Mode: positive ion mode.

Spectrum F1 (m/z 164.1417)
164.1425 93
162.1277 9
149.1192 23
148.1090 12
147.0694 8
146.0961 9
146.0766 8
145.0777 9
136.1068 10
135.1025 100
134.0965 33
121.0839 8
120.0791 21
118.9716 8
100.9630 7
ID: C11H18N+; most likely C11H17N as [M+H]+. No structure assigned. Eluted at 12.6 min.
Peaks:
- m/z 120.0791 C8H10N+ loss of C3H8
- m/z 134.0965 C9H12N+ loss of C2H6
- m/z 164.1425 C11H18N+ precursor

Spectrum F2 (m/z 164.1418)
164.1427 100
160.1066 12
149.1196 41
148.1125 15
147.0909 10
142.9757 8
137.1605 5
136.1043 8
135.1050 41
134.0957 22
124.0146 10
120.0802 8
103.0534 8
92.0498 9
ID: C11H18N+; most likely C11H17N as [M+H]+. No structure assigned. Eluted at 11.5 min.
Peaks:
- m/z 92.0498 C6H6N+ loss of C5H12
- m/z 120.0802 C8H10N+ loss of C3H8
- m/z 134.0957 C9H12N+ loss of C2H6
- m/z 148.1125 C10H14N+ loss of CH4
- m/z 164.1427 C11H18N+ precursor

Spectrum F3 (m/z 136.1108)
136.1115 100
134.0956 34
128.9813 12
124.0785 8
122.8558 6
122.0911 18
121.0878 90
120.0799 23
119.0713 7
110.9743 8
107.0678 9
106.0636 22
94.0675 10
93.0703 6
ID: Composition C9H14N+; not identified further. Likely class: Pyridines and derivatives. Eluted at 11.5 min.
Peaks:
- m/z 93.0703 C7H9+ loss of C2H5N
- m/z 106.0636 C7H8N+ loss of C2H6
- m/z 120.0799 C8H10N+ loss of CH4
- m/z 136.1115 C9H14N+ precursor

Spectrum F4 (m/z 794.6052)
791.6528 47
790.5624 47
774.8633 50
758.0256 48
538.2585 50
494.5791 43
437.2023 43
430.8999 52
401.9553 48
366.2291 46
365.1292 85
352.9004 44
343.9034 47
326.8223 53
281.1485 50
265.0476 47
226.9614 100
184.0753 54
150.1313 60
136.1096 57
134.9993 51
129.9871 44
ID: Lipid: PC O-38:5 (C46H84NO7P, [M+H]+). Eluted at 14.0 min.
Peaks:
- m/z 184.0753 C12H10NO+
- m/z 281.1485 C12H26O5P+

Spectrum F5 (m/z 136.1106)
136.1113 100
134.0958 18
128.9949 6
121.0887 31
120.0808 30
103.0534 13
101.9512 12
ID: Composition C9H14N+; not identified further. Eluted at 10.9 min.
Peaks:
- m/z 120.0808 C8H10N+ loss of CH4
- m/z 136.1113 C9H14N+ precursor

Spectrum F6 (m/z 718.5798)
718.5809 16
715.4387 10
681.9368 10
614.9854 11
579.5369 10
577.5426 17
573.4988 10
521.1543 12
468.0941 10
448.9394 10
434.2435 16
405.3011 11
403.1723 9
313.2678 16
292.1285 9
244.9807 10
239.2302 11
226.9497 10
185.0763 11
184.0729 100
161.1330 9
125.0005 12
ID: Lipid: PC O-32:1 (C40H80NO7P, [M+H]+). Sum composition; the individual chains are not resolved. Eluted at 12.1 min.
Peaks:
- m/z 125.0005 C2H6O4P+
- m/z 161.1330 C12H17+
- m/z 184.0729 C5H15NO4P+
- m/z 292.1285 C12H23NO5P+
- m/z 573.4988 C34H70O4P+
- m/z 579.5369 C37H71O4+
- m/z 718.5809 C40H81NO7P+ precursor

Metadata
Source: Fusobacterium nucleatum
Mass spectrometer: maXis
Preparation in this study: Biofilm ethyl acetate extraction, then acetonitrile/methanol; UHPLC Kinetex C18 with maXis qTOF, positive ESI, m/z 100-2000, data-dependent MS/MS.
Material: biofilm extract
Study: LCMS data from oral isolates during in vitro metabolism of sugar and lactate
